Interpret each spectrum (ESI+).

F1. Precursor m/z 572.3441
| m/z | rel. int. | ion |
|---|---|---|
| 215.139 | 100 | C10H19N2O3+ |
| 312.191 | 99 | C15H26N3O4+ |
| 70.065 | 51 | C4H8N+ |
| 120.081 | 28 | C8H10N+ |
| 201.123 | 15 | C9H17N2O3+ |
| 233.165 | 11 | C14H21N2O+ |
| 86.096 | 10 | C5H12N+ |
| 169.134 | 10 | C9H17N2O+ |
| 229.118 | 9 | C10H17N2O4+ |
| 195.113 | 8 | C10H15N2O2+ |
| 313.194 | 7 |  |
| 126.055 | 7 | C6H8NO2+ |
| 72.081 | 5 | C4H10N+ |
| 261.159 | 5 | C15H21N2O2+ |
| 245.128 | 5 | C14H17N2O2+ |
| 243.150 | 4 | C15H19N2O+ |
| 216.142 | 4 |  |
| 217.134 | 3 |  |
Call: Likely formula C30H45N5O6 ([M+H]+, ion C30H46N5O6+). Class: Polypeptides. Observed at 216 s.
Chance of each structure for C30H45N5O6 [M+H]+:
0.05 CCC(C)C(NC(=O)C(N)Cc1ccccc1)C(=O)N1CCCC1C(=O)N1CCCC1C(=O)NC(C(=O)O)C(C)C (in silico)
0.04 CC(C)CC(NC(=O)C(N)Cc1ccccc1)C(=O)N1CCCC1C(=O)N1CCCC1C(=O)NC(C(=O)O)C(C)C (in silico)
0.03 CCC(C)C(N)C(=O)NC(Cc1ccccc1)C(=O)N1CCCC1C(=O)N1CCCC1C(=O)NC(C(=O)O)C(C)C (in silico)
0.88 something else

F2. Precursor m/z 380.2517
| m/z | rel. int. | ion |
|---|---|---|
| 380.252 | 100 | C18H35N3NaO4+ (precursor) |
| 267.168 | 74 | C12H24N2NaO3+ |
| 154.084 | 33 | C6H13NNaO2+ |
| 86.096 | 14 | C5H12N+ |
| 164.068 | 14 | C7H11NNaO2+ |
| 72.081 | 5 | C4H10N+ |
| 185.165 | 5 | C10H21N2O+ |
| 186.168 | 5 |  |
| 87.100 | 4 |  |
| 108.078 | 4 | C5H11NNa+ |
| 268.171 | 3 |  |
Call: Likely formula C18H35N3O4 ([M+Na]+, ion C18H35N3NaO4+). Observed at 211 s.

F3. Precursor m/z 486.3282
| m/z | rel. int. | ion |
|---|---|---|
| 86.096 | 100 | C5H12N+ |
| 242.150 | 31 | C11H20N3O3+ |
| 131.118 | 20 | C6H15N2O+ |
| 214.155 | 14 | C10H20N3O2+ |
| 225.123 | 10 | C11H17N2O3+ |
| 196.144 | 10 | C10H18N3O+ |
| 197.128 | 8 | C10H17N2O2+ |
| 70.065 | 6 | C4H8N+ |
| 224.139 | 6 | C11H18N3O2+ |
| 245.186 | 5 | C12H25N2O3+ |
| 132.102 | 5 | C6H14NO2+ |
| 254.150 | 4 |  |
| 355.234 | 3 |  |
| 208.096 | 3 |  |
Call: Likely formula C23H43N5O6 ([M+H]+, ion C23H44N5O6+). Observed at 214 s.

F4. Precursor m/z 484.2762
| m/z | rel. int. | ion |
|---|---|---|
| 86.096 | 100 | C5H12N+ |
| 240.098 | 27 | C10H14N3O4+ |
| 129.066 | 12 | C5H9N2O2+ |
| 84.044 | 9 | C4H6NO+ |
| 212.103 | 8 | C9H14N3O3+ |
| 245.186 | 7 | C12H25N2O3+ |
| 242.150 | 6 | C11H20N3O3+ |
| 101.071 | 4 | C4H9N2O+ |
| 131.118 | 4 |  |
Call: Composition C22H38N5O7+; not identified further. Observed at 212 s.

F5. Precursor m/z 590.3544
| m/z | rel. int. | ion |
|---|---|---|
| 215.139 | 100 | C10H19N2O3+ |
| 249.160 | 48 | C14H21N2O2+ |
| 70.065 | 47 | C4H8N+ |
| 277.154 | 29 | C15H21N2O3+ |
| 136.076 | 16 | C8H10NO+ |
| 86.096 | 13 | C5H12N+ |
| 72.081 | 8 | C4H10N+ |
| 216.142 | 5 |  |
| 169.133 | 4 |  |
| 250.163 | 3 |  |
Call: Composition C30H48N5O7+; not identified further. Observed at 212 s.

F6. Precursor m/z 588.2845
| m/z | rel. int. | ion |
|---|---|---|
| 70.065 | 100 | C4H8N+ |
| 263.139 | 50 | C14H19N2O3+ |
| 360.192 | 41 |  |
| 104.053 | 39 | C4H10NS+ |
| 217.133 | 35 | C13H17N2O+ |
| 244.129 | 32 | C10H18N3O4+ |
| 245.129 | 27 | C14H17N2O2+ |
| 213.123 | 19 | C10H17N2O3+ |
| 326.152 | 17 | C20H22O4+• |
| 201.106 | 17 | C9H17N2OS+ |
| 86.096 | 16 | C5H12N+ |
| 126.055 | 11 | C6H8NO2+ |
| 120.081 | 10 | C8H10N+ |
| 72.081 | 9 | C4H10N+ |
| 116.071 | 9 | C5H10NO2+ |
| 147.076 | 9 | C5H11N2O3+ |
| 457.244 | 8 | C24H33N4O5+ |
| 195.113 | 7 | C10H15N2O2+ |
| 181.097 | 6 | C9H13N2O2+ |
| 247.111 | 6 | C10H19N2O3S+ |
| 229.099 | 4 |  |
| 361.195 | 4 |  |
| 98.060 | 4 | C5H8NO+ |
| 235.144 | 4 |  |
| 229.120 | 4 |  |
| 246.132 | 4 |  |
| 264.143 | 4 |  |
Call: Likely formula C29H41N5O6S ([M+H]+, ion C29H42N5O6S+). Class: Polypeptides. Observed at 215 s.
Chance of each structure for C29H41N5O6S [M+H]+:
0.11 CSCCC(N)C(=O)N1CCCC1C(=O)N1CCCC1C(=O)N1CCCC1C(=O)NC(Cc1ccccc1)C(=O)O (in silico)
0.08 CSCCC(N)C(=O)N1CCCC1C(=O)N1CCCC1C(=O)NC(Cc1ccccc1)C(=O)N1CCCC1C(=O)O (in silico)
0.81 something else

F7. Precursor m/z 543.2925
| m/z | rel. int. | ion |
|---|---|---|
| 187.108 | 100 | C8H15N2O3+ |
| 70.065 | 42 | C4H8N+ |
| 244.108 | 27 | C13H14N3O2+ |
| 86.096 | 25 | C5H12N+ |
| 130.065 | 10 | C9H8N+ |
| 227.082 | 7 | C13H11N2O2+ |
| 229.154 | 4 | C11H21N2O3+ |
| 188.111 | 3 |  |
Call: Composition C27H39N6O6+; not identified further. Class: Polypeptides. Observed at 210 s.

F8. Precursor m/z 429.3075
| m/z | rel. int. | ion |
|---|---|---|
| 86.096 | 100 | C5H12N+ |
| 157.134 | 38 | C8H17N2O+ |
| 185.128 | 26 | C9H17N2O2+ |
| 245.186 | 14 | C12H25N2O3+ |
| 199.180 | 3 |  |
Call: Likely formula C21H40N4O5 ([M+H]+, ion C21H41N4O5+). Class: Polypeptides. Observed at 219 s.
Chance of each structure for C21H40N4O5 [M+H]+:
0.09 CC(C)CC(NC(=O)C(CC(C)C)NC(=O)C(CC(C)C)NC(=O)C(C)N)C(=O)O (in silico)
0.03 CCC(C)C(NC(=O)C(CC(C)C)NC(=O)C(CC(C)C)NC(=O)C(C)N)C(=O)O (in silico)
0.88 something else

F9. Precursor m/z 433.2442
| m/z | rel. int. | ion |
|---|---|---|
| 70.065 | 100 | C4H8N+ |
| 217.134 | 74 | C13H17N2O+ |
| 120.081 | 28 | C8H10N+ |
| 159.092 | 19 | C10H11N2+ |
| 245.129 | 13 | C14H17N2O2+ |
| 271.060 | 12 |  |
| 86.096 | 12 | C5H12N+ |
| 205.097 | 11 | C11H13N2O2+ |
| 170.060 | 11 | C11H8NO+ |
| 189.123 | 9 | C8H17N2O3+ |
| 130.065 | 9 | C9H8N+ |
| 302.149 | 7 | C16H20N3O3+ |
| 132.102 | 6 | C6H14NO2+ |
| 285.087 | 5 |  |
| 336.192 | 4 | C17H26N3O4+ (loss of C5H7NO) |
| 346.176 | 4 | C18H24N3O4+ (loss of C4H9NO) |
| 143.118 | 4 |  |
Call: Likely formula C22H32N4O5 ([M+H]+, ion C22H33N4O5+). Class: Polypeptides. Observed at 214 s.

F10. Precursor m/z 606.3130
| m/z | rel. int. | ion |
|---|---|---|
| 227.102 | 100 | C10H15N2O4+ |
| 70.065 | 97 | C4H8N+ |
| 199.108 | 70 | C9H15N2O3+ |
| 358.197 | 42 | C16H28N3O6+ |
| 243.134 | 36 | C11H19N2O4+ |
| 176.107 | 17 | C11H14NO+ |
| 221.128 | 13 | C12H17N2O2+ |
| 120.081 | 12 | C8H10N+ |
| 261.144 | 12 | C11H21N2O5+ |
| 340.187 | 6 | C16H26N3O5+ |
| 209.092 | 5 | C10H13N2O3+ |
| 245.112 | 5 | C10H17N2O5+ |
| 181.097 | 4 | C9H13N2O2+ |
| 228.106 | 4 |  |
| 359.200 | 3 |  |
| 197.128 | 3 |  |
Call: Likely formula C29H43N5O9 ([M+H]+, ion C29H44N5O9+). Class: Polypeptides. Observed at 204 s.

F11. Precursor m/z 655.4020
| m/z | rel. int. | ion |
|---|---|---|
| 211.144 | 100 | C11H19N2O2+ |
| 86.096 | 59 | C5H12N+ |
| 183.149 | 48 | C10H19N2O+ |
| 310.212 | 40 | C16H28N3O3+ |
| 70.065 | 36 | C4H8N+ |
| 324.228 | 35 | C17H30N3O3+ |
| 423.296 | 15 |  |
| 395.301 | 13 |  |
| 199.144 | 11 | C10H19N2O2+ |
| 171.149 | 8 | C9H19N2O+ |
| 213.160 | 8 | C11H21N2O2+ |
| 72.081 | 8 | C4H10N+ |
| 185.165 | 7 | C10H21N2O+ |
| 306.217 | 7 | C17H28N3O2+ |
| 409.281 | 6 | C21H37N4O4+ |
| 233.113 | 5 | C9H17N2O5+ |
| 212.147 | 4 |  |
| 381.286 | 4 |  |
Call: Likely formula C31H54N6O9 ([M+H]+, ion C31H55N6O9+). Observed at 207 s.

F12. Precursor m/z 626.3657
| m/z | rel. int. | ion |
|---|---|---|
| 223.155 | 100 | C11H19N4O+ |
| 110.071 | 73 | C5H8N3+ |
| 380.208 | 72 |  |
| 251.150 | 57 | C12H19N4O2+ |
| 398.218 | 25 | C21H28N5O3+ |
| 178.134 | 12 | C10H16N3+ |
| 86.096 | 10 | C5H12N+ |
| 138.066 | 10 | C6H8N3O+ |
| 261.160 | 9 | C15H21N2O2+ |
| 116.071 | 8 | C5H10NO2+ |
| 233.165 | 8 | C14H21N2O+ |
| 381.209 | 6 |  |
| 70.065 | 5 | C4H8N+ |
| 206.129 | 5 | C11H16N3O+ |
| 224.159 | 4 |  |
| 229.154 | 3 |  |
| 301.071 | 3 |  |
Call: Likely formula C32H47N7O6 ([M+H]+, ion C32H48N7O6+). Class: Polypeptides. Observed at 205 s.

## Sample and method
Source given for the study: Mammalia
Instrument: Q Exactive
Extract: 50% methanol
Material: in vitro digested food
Method: LC-MS/MS, Q Exactive, DDA
Study: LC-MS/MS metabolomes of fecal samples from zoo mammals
